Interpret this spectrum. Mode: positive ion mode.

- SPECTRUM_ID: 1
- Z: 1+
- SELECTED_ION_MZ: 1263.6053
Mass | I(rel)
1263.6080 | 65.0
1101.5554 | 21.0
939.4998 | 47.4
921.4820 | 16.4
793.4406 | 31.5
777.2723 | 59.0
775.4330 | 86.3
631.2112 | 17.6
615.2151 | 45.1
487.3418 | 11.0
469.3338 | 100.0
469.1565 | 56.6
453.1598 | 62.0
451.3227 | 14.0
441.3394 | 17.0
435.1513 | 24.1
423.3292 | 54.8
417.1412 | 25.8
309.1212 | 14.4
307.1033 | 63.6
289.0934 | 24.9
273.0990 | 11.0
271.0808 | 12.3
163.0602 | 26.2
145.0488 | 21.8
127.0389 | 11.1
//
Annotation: Main product ions: 775.4330 C35H67O18+, 469.3338 C30H45O4+, 307.1033 C12H19O9+. Ion C60H95O28+, likely [M+H]+ of C60H94O28; structure open. Estimated probability 0.91.
